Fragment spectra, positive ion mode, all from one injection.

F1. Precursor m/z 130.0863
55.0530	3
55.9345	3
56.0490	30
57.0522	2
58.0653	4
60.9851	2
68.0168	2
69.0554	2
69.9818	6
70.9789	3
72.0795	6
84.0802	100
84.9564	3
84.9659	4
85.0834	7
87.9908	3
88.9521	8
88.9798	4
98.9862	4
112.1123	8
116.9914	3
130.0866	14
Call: C6H12NO2+; most likely C6H11NO2 as [M+H]+. No structure assigned. Likely class: Carboxylic acids and derivatives. (p = 0.95). It comes off at 1.1 min.
Peak assignments: 130.0866 = C6H12NO2+ (precursor) | 84.0802 = C5H10N+ | 58.0653 = C3H8N+ | 56.0490 = C3H6N+
Ranked candidates for C6H11NO2 [M+H]+: 27% Pipecolic acid, O=C(O)C1CCCCN1 | 73% none of these

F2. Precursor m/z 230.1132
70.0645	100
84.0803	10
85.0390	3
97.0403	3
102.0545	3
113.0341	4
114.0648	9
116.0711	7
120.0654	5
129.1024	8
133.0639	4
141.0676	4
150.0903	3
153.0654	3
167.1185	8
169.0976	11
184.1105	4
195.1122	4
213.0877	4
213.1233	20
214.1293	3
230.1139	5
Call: C9H16N3O4+; most likely C9H15N3O4 as [M+H]+. No structure assigned. (p = 0.95). It comes off at 1.2 min.
Peak assignments: 230.1139 = C9H16N3O4+ (precursor) | 169.0976 = C8H13N2O2+ | 129.1024 = C6H13N2O+ | 120.0654 = C4H10NO3+ | 116.0711 = C5H10NO2+ | 113.0341 = C4H5N2O2+ | 84.0803 = C5H10N+ | 70.0645 = C4H8N+

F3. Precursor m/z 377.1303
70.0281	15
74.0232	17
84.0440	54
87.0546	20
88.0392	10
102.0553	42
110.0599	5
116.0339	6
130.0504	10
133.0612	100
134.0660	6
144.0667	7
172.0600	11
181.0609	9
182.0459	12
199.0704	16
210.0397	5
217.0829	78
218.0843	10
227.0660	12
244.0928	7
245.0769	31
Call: C13H21N4O9+; most likely C13H20N4O9 as [M+H]+. No structure assigned. (p = 0.97). It comes off at 1.3 min.
Peak assignments: 245.0769 = C9H13N2O6+ | 244.0928 = C9H14N3O5+ | 227.0660 = C9H11N2O5+ | 217.0829 = C8H13N2O5+ | 210.0397 = C9H8NO5+ | 182.0459 = C8H8NO4+ | 181.0609 = C8H9N2O3+ | 172.0600 = C7H10NO4+ | 133.0612 = C4H9N2O3+ | 130.0504 = C5H8NO3+ | 116.0339 = C4H6NO3+ | 110.0599 = C6H8NO+ | 102.0553 = C4H8NO2+ | 88.0392 = C3H6NO2+ | 87.0546 = C3H7N2O+ | 84.0440 = C4H6NO+ | 74.0232 = C2H4NO2+ | 70.0281 = C3H4NO+
Ranked candidates for C13H20N4O9 [M+H]+: 46% Asp-Glu-Asn, NC(=O)CC(NC(=O)C(CCC(=O)O)NC(=O)C(N)CC(=O)O)C(=O)O | 3% Glu-Asp-Asn, NC(=O)CC(NC(=O)C(CC(=O)O)NC(=O)C(N)CCC(=O)O)C(=O)O | 51% none of these

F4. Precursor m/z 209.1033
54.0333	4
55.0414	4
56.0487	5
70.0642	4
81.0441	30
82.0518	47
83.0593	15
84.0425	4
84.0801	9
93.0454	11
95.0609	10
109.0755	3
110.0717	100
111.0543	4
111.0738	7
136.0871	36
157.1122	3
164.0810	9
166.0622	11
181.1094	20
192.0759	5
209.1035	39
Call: C9H13N4O2+; most likely C9H12N4O2 as [M+H]+. No structure assigned. Likely class: Carboxylic acids and derivatives. (p = 0.93). It comes off at 1.3 min.
Peak assignments: 209.1035 = C9H13N4O2+ (precursor) | 192.0759 = C9H10N3O2+ | 181.1094 = C8H13N4O+ | 166.0622 = C7H8N3O2+ | 164.0810 = C8H10N3O+ | 136.0871 = C7H10N3+ | 110.0717 = C5H8N3+ | 95.0609 = C5H7N2+ | 93.0454 = C5H5N2+ | 84.0801 = C5H10N+ | 81.0441 = C4H5N2+ | 70.0642 = C4H8N+ | 56.0487 = C3H6N+
Ranked candidates for C9H12N4O2 [M+H]+: 15% 3-(1H-imidazol-5-ylmethyl)-6-methylpiperazine-2,5-dione, CC1NC(=O)C(Cc2cnc[nH]2)NC1=O (in silico) | 3% CC1N=C(C(N)Cc2cnc[nH]2)OC1=O (in silico) | 82% none of these

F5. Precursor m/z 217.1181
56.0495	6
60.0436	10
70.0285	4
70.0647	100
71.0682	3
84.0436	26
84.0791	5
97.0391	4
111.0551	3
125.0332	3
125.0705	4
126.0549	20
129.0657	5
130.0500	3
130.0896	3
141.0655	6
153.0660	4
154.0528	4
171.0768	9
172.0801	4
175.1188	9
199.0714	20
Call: C9H17N2O4+; most likely C9H16N2O4 as [M+H]+. No structure assigned. Likely class: Carboxylic acids and derivatives. (p = 0.95). It comes off at 1.3 min.
Peak assignments: 171.0768 = C7H11N2O3+ | 153.0660 = C7H9N2O2+ | 141.0655 = C6H9N2O2+ | 129.0657 = C5H9N2O2+ | 126.0549 = C6H8NO2+ | 84.0436 = C4H6NO+ | 70.0647 = C4H8N+ | 60.0436 = C2H6NO+ | 56.0495 = C3H6N+

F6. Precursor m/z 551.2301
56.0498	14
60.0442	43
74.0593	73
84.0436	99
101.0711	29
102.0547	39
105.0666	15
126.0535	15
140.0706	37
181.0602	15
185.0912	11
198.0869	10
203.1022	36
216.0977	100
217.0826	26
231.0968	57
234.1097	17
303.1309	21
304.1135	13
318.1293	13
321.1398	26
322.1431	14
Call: C20H35N6O12+; most likely C20H34N6O12 as [M+H]+. No structure assigned. Likely class: Carboxylic acids and derivatives. (p = 0.98). It comes off at 1.4 min.
Peak assignments: 322.1431 = C18H18N4O2+• | 321.1398 = C11H21N4O7+ | 318.1293 = C12H20N3O7+ | 304.1135 = C11H18N3O7+ | 303.1309 = C11H19N4O6+ | 216.0977 = C8H14N3O4+ | 203.1022 = C8H15N2O4+ | 198.0869 = C8H12N3O3+ | 181.0602 = C8H9N2O3+ | 140.0706 = C7H10NO2+ | 126.0535 = C4H6N4O+• | 105.0666 = C3H9N2O2+ | 102.0547 = C4H8NO2+ | 101.0711 = C4H9N2O+ | 84.0436 = C4H6NO+ | 74.0593 = C3H8NO+ | 60.0442 = C2H6NO+ | 56.0498 = C3H6N+
Ranked candidates for C20H34N6O12 [M+H]+: 11% CC(O)C(N)C(=O)NC(CCC(=O)O)C(=O)NC(CO)C(=O)NC(CCC(N)=O)C(=O)NC(CO)C(=O)O (in silico) | 89% none of these

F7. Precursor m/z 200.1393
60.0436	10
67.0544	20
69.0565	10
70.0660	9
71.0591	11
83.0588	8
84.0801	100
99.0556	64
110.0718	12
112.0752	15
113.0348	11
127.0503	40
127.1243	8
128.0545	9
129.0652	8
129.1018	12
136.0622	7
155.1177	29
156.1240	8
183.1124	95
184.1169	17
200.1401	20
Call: Ion formula C9H18N3O2+; adduct and structure open. Likely class: Carboxylic acids and derivatives. (p = 0.99). It comes off at 1.4 min.
Peak assignments: 200.1401 = C9H18N3O2+ (precursor) | 183.1124 = C9H15N2O2+ | 155.1177 = C8H15N2O+ | 129.1018 = C6H13N2O+ | 129.0652 = C5H9N2O2+ | 127.0503 = C5H7N2O2+ | 113.0348 = C4H5N2O2+ | 112.0752 = C6H10NO+ | 110.0718 = C5H8N3+ | 99.0556 = C4H7N2O+ | 84.0801 = C5H10N+ | 70.0660 = C4H8N+ | 67.0544 = C5H7+ | 60.0436 = C2H6NO+
Ranked candidates for C9H17N3O2 [M+H]+: 27% 3-(4-aminobutyl)-6-methylpiperazine-2,5-dione, CC1NC(=O)C(CCCCN)NC1=O | 73% none of these

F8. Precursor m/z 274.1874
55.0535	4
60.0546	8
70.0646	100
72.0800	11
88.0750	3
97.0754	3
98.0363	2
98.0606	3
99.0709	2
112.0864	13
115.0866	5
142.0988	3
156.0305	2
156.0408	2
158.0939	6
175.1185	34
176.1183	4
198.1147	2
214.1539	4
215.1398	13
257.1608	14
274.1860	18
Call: C11H24N5O3+; most likely C11H23N5O3 as [M+H]+. No structure assigned. Likely class: Carboxylic acids and derivatives. (p = 0.96). It comes off at 1.4 min.
Peak assignments: 274.1860 = C11H24N5O3+ (precursor) | 257.1608 = C11H21N4O3+ | 215.1398 = C10H19N2O3+ | 175.1185 = C6H15N4O2+ | 115.0866 = C5H11N2O+ | 112.0864 = C5H10N3+ | 72.0800 = C4H10N+ | 70.0646 = C4H8N+
Ranked candidates for C11H23N5O3 [M+H]+: 20% Arg-Val, CC(C)C(NC(=O)C(N)CCCNC(=N)N)C(=O)O | 80% none of these

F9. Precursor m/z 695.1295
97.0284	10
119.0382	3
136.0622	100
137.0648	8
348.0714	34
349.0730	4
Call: Ion formula C20H29N10O14P2+; adduct and structure open. Likely class: Purine nucleotides. (p = 0.99). It comes off at 1.6 min.
Peak assignments: 136.0622 = C5H6N5+ | 97.0284 = C5H5O2+
Ranked candidates for C10H14N5O7P [2M+H]+: 30% adenosine 5'-monophosphate, Nc1ncnc2c1ncn2C1OC(COP(=O)(O)O)C(O)C1O | 70% none of these

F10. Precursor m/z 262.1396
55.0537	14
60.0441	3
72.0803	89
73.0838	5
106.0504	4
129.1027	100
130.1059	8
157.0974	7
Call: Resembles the [M+H]+ spectrum of Gly-Val (CC(C)C(NC(=O)CN)C(=O)O, m/z 175.1077); the precursor differs by +C3H5NO2. Likely C10H19N3O5, observed as [M+H]+. The scaffold is a hypothesis. It comes off at 1.6 min.
Peak assignments: 157.0974 = C7H13N2O2+ | 129.1027 = C6H13N2O+ | 72.0803 = C4H10N+ | 55.0537 = C4H7+

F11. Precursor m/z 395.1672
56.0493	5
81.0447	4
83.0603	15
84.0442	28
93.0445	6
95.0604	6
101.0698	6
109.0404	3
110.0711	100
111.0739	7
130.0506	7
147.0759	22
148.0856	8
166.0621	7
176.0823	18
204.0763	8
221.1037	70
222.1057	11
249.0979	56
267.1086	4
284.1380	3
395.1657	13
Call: C16H23N6O6+; most likely C16H22N6O6 as [M+H]+. No structure assigned. Likely class: Polypeptides. (p = 0.90). It comes off at 1.6 min.
Peak assignments: 395.1657 = C16H23N6O6+ (precursor) | 249.0979 = C11H13N4O3+ | 221.1037 = C10H13N4O2+ | 204.0763 = C10H10N3O2+ | 176.0823 = C9H10N3O+ | 166.0621 = C7H8N3O2+ | 147.0759 = C5H11N2O3+ | 130.0506 = C5H8NO3+ | 110.0711 = C5H8N3+ | 95.0604 = C5H7N2+ | 93.0445 = C5H5N2+ | 84.0442 = C4H6NO+ | 83.0603 = C4H7N2+ | 81.0447 = C4H5N2+ | 56.0493 = C3H6N+
Ranked candidates: 17% NC(=O)CCC(NC(=O)C(Cc1cnc[nH]1)NC(=O)C1CCC(=O)N1)C(=O)O as [M+H]+ (in silico) | 11% NC(=O)CCC(NC(=O)C(Cc1cnc[nH]1)NC(=O)C(N)CCC(=O)O)C(=O)O as [M+H-H2O]+ | 72% none of these

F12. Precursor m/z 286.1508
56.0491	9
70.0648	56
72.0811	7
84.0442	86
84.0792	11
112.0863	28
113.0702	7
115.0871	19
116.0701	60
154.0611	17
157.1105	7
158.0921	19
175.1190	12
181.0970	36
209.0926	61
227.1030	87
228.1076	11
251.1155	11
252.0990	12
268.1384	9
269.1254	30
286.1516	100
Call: C11H20N5O4+; most likely C11H19N5O4 as [M+H]+. No structure assigned. Likely class: Carboxylic acids and derivatives. (p = 0.89). It comes off at 1.7 min.
Peak assignments: 286.1516 = C11H20N5O4+ (precursor) | 269.1254 = C11H17N4O4+ | 227.1030 = C10H15N2O4+ | 209.0926 = C10H13N2O3+ | 181.0970 = C9H13N2O2+ | 175.1190 = C6H15N4O2+ | 158.0921 = C6H12N3O2+ | 154.0611 = C6H8N3O2+ | 116.0701 = C5H10NO2+ | 115.0871 = C5H11N2O+ | 113.0702 = C5H9N2O+ | 112.0863 = C5H10N3+ | 84.0442 = C4H6NO+ | 72.0811 = C4H10N+ | 70.0648 = C4H8N+ | 56.0491 = C3H6N+
Ranked candidates for C11H19N5O4 [M+H]+: 16% NC(N)=NCCCC(NC(=O)C1CCC(=O)N1)C(=O)O | 84% none of these

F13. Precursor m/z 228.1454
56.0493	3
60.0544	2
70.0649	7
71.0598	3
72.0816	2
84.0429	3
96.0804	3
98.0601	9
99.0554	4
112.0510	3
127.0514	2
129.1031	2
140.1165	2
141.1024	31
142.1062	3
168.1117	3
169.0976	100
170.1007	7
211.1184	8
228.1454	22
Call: C9H18N5O2+; most likely C9H17N5O2 as [M+H]+. No structure assigned. Likely class: Carboxylic acids and derivatives. (p = 0.96). It comes off at 1.7 min.
Peak assignments: 228.1454 = C9H18N5O2+ (precursor) | 211.1184 = C9H15N4O2+ | 169.0976 = C8H13N2O2+ | 141.1024 = C7H13N2O+ | 99.0554 = C4H7N2O+ | 98.0601 = C5H8NO+ | 70.0649 = C4H8N+

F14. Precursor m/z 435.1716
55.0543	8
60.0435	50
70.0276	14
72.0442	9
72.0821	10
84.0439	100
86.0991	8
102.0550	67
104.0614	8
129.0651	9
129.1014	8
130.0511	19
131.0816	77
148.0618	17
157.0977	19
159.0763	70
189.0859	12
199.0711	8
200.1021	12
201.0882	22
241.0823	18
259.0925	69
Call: C16H27N4O10+; most likely C16H26N4O10 as [M+H]+. No structure assigned. Likely class: Polypeptides. (p = 0.96). It comes off at 1.7 min.
Peak assignments: 259.0925 = C10H15N2O6+ | 241.0823 = C10H13N2O5+ | 201.0882 = C8H13N2O4+ | 199.0711 = C8H11N2O4+ | 159.0763 = C6H11N2O3+ | 157.0977 = C7H13N2O2+ | 131.0816 = C5H11N2O2+ | 129.1014 = C6H13N2O+ | 129.0651 = C5H9N2O2+ | 102.0550 = C4H8NO2+ | 84.0439 = C4H6NO+ | 72.0442 = C3H6NO+ | 55.0543 = C4H7+
Ranked candidates for C16H26N4O10 [M+H]+: 13% CC(NC(=O)C(N)CO)C(=O)NC(CCC(=O)O)C(=O)NC(CCC(=O)O)C(=O)O (in silico) | 87% none of these

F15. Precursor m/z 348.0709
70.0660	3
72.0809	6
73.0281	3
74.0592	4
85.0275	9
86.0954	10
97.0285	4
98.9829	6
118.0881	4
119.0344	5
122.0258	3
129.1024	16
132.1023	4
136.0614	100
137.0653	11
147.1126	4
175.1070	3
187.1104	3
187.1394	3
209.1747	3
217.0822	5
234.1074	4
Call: C10H15N5O7P+; most likely C10H14N5O7P as [M+H]+. No structure assigned. (p = 0.90). It comes off at 2.0 min.
Peak assignments: 129.1024 = C6H13N2O+ | 97.0285 = C5H5O2+ | 72.0809 = C4H10N+
Ranked candidates for C10H14N5O7P [M+H]+: 24% 2'-Adenylic acid, Nc1ncnc2c1ncn2C1OC(CO)C(O)C1OP(=O)(O)O | 8% 3'-AMP, Nc1ncnc2c1ncn2C1OC(CO)C(OP(=O)(O)O)C1O | 5% N=c1ncn(C2OC(COP(=O)(O)O)C(O)C2O)c2nc[nH]c12 | 63% none of these

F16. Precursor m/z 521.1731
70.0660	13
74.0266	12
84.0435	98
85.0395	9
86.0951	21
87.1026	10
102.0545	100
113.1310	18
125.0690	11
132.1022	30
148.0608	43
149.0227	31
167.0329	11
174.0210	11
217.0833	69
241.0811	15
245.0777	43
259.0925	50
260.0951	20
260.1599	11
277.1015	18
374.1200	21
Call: C19H29N4O13+; most likely C19H28N4O13 as [M+H]+. No structure assigned. Likely class: Polypeptides. (p = 0.94). It comes off at 2.0 min.
Peak assignments: 374.1200 = C14H20N3O9+ | 260.1599 = C11H22N3O4+ | 259.0925 = C10H15N2O6+ | 245.0777 = C9H13N2O6+ | 241.0811 = C10H13N2O5+ | 167.0329 = C6H5N3O3+• | 149.0227 = C8H5O3+ | 148.0608 = C5H10NO4+ | 132.1022 = C6H14NO2+ | 102.0545 = C4H8NO2+ | 85.0395 = C3H5N2O+ | 70.0660 = C4H8N+
Ranked candidates for C19H28N4O13 [M+H]+: 7% NC(CC(=O)O)C(=O)NC(CCC(=O)O)C(=O)NC(CCC(=O)O)C(=O)NC(CCC(=O)O)C(=O)O (in silico) | 3% NC(CC(=O)NC(CCC(=O)O)C(=O)NC(CCC(=O)O)C(=O)NC(CCC(=O)O)C(=O)O)C(=O)O (in silico) | 90% none of these

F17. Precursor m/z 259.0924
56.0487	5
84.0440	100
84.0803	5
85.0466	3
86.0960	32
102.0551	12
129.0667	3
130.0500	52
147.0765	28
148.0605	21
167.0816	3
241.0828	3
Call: Ion formula C10H15N2O6+; adduct and structure open. Likely class: Carboxylic acids and derivatives. (p = 1.00). It comes off at 2.3 min.
Peak assignments: 148.0605 = C5H10NO4+ | 147.0765 = C5H11N2O3+ | 130.0500 = C5H8NO3+ | 102.0551 = C4H8NO2+ | 86.0960 = C5H12N+ | 84.0803 = C5H10N+ | 84.0440 = C4H6NO+ | 56.0487 = C3H6N+

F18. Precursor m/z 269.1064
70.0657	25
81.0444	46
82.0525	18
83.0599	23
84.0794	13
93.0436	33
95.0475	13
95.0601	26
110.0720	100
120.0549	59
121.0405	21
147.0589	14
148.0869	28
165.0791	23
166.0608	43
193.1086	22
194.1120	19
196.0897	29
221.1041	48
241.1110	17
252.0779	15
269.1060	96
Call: C11H17N4O2S+; most likely C11H16N4O2S as [M+H]+. No structure assigned. (p = 0.75). It comes off at 2.3 min.
Peak assignments: 269.1060 = C11H17N4O2S+ (precursor) | 241.1110 = C10H17N4OS+ | 221.1041 = C10H13N4O2+ | 196.0897 = C9H14N3S+ | 193.1086 = C9H13N4O+ | 166.0608 = C7H8N3O2+ | 165.0791 = C9H11NO2+• | 148.0869 = C8H10N3+ | 147.0589 = C5H11N2OS+ | 121.0405 = C6H5N2O+ | 120.0549 = C6H6N3+ | 110.0720 = C5H8N3+ | 95.0601 = C5H7N2+ | 95.0475 = C4H5N3+• | 83.0599 = C4H7N2+ | 81.0444 = C4H5N2+ | 70.0657 = C4H8N+
Ranked candidates: 11% CSCCC1NC(=O)C(Cc2cnc[nH]2)NC1=O as [M+H]+ (in silico) | 3% Histidylmethionine, CSCCC(NC(=O)C(N)Cc1c[nH]cn1)C(=O)O as [M+H-H2O]+ | 86% none of these

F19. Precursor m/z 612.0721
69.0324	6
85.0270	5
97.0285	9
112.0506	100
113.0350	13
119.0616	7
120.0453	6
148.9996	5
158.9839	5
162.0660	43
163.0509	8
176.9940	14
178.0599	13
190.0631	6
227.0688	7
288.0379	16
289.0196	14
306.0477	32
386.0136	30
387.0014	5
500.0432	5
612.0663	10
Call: C18H24N5O15P2+; most likely C18H23N5O15P2 as [M+H]+. No structure assigned. Likely class: Pyrimidine nucleotides. (p = 0.92). It comes off at 2.5 min.
Peak assignments: 190.0631 = C7H13NO3P+ | 176.9940 = C5H6O5P+ | 163.0509 = C8H7N2O2+ | 162.0660 = C8H8N3O+ | 158.9839 = C5H4O4P+ | 148.9996 = C4H6O4P+ | 120.0453 = C7H6NO+ | 113.0350 = C4H5N2O2+ | 112.0506 = C4H6N3O+ | 97.0285 = C5H5O2+
Ranked candidates for C18H23N5O15P2 [M+H]+: 11% Nc1ccn(C2OC3COP(=O)(O)OC4C(COP(=O)(O)OC3C2O)OC(n2ccc(=O)[nH]c2=O)C4O)c(=O)n1 | 6% Nc1ccn(C2OC(COP(=O)(O)OC3C(CO)OC(n4ccc(=O)[nH]c4=O)C3O)C3OP(=O)(O)OC32)c(=O)n1 (in silico) | 83% none of these

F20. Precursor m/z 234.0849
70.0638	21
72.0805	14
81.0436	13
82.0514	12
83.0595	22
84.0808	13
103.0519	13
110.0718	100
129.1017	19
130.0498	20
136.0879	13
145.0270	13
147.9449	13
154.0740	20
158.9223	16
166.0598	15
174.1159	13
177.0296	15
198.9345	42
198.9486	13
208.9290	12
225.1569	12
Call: C9H13N3NaO3+; most likely C9H13N3O3 as [M+Na]+. No structure assigned. Likely class: Carboxylic acids and derivatives. Another ion of the same compound would help confirm this. (p = 0.91). It comes off at 2.6 min.
Peak assignments: 154.0740 = C7H10N2O2+• | 136.0879 = C7H10N3+ | 130.0498 = C5H8NO3+ | 129.1017 = C6H13N2O+ | 110.0718 = C5H8N3+ | 84.0808 = C5H10N+ | 83.0595 = C4H7N2+ | 72.0805 = C4H10N+

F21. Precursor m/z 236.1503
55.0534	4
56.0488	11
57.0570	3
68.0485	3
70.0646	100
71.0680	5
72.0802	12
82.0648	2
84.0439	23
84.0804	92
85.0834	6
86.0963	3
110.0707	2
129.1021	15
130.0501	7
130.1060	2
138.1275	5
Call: Ion formula C11H18N5O+; adduct and structure open. Another ion of the same compound would help confirm this. (p = 0.95). It comes off at 2.8 min.
Peak assignments: 138.1275 = C9H16N+ | 129.1021 = C6H13N2O+ | 84.0804 = C5H10N+ | 84.0439 = C4H6NO+ | 72.0802 = C4H10N+ | 70.0646 = C4H8N+ | 56.0488 = C3H6N+ | 55.0534 = C4H7+

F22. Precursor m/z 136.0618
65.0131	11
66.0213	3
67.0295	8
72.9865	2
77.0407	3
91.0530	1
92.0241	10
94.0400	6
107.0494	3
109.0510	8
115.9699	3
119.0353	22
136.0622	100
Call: C5H5N5, [M+H]+: Adenine or an isomer (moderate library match). Nc1nc[nH]c2ncnc1-2. Belongs to Imidazopyrimidines. It comes off at 2.9 min.
Peak assignments: 136.0622 = C5H6N5+ (precursor) | 119.0353 = C5H3N4+ | 109.0510 = C4H5N4+ | 94.0400 = C4H4N3+ | 92.0241 = C4H2N3+ | 67.0295 = C3H3N2+ | 65.0131 = C3HN2+

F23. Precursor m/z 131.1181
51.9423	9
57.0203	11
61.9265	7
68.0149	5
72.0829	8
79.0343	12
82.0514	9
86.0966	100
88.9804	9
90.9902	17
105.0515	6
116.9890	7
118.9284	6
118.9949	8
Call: C6H15N2O+; most likely C6H14N2O as [M+H]+. No structure assigned. (p = 0.91). It comes off at 3.1 min.
Peak assignments: 86.0966 = C5H12N+
Ranked candidates for C6H14N2O [M+H]+: 14% isoleucinamide, CCC(C)C(N)C(N)=O | 12% 2-(ethylamino)butanamide, CCNC(CC)C(N)=O | 11% CC(C)CC(N)C(N)=O | 63% none of these

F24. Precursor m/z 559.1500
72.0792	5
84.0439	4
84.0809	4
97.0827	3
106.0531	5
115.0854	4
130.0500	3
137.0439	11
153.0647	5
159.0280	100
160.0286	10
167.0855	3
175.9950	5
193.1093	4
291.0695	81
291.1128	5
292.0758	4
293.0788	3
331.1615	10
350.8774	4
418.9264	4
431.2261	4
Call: Ion formula C20H24N8NaO10+; adduct and structure open. Likely class: Purine nucleosides. (p = 0.99). It comes off at 3.1 min.
Peak assignments: 84.0809 = C5H10N+

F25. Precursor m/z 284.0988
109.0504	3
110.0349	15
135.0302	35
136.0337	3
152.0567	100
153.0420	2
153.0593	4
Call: C10H14N5O5+; most likely C10H13N5O5 as [M+H]+. No structure assigned. Likely class: Purine nucleosides. (p = 0.98). It comes off at 3.2 min.
Peak assignments: 152.0567 = C5H6N5O+ | 135.0302 = C5H3N4O+ | 110.0349 = C4H4N3O+
Ranked candidates for C10H13N5O5 [M+H]+: 36% Guanosine, Nc1nc2c(ncn2C2OC(CO)C(O)C2O)c(=O)[nH]1 | 64% none of these

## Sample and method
Sample origin: Pseudomonas aeruginosa
Mass spectrometer: timsTOF Pro
Time: grown to OD600 about 2
Material: bacterial cell pellet
Method: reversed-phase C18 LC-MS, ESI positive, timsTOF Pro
Strain: isolate F1959
Extract: methanol
Medium: LB medium
Data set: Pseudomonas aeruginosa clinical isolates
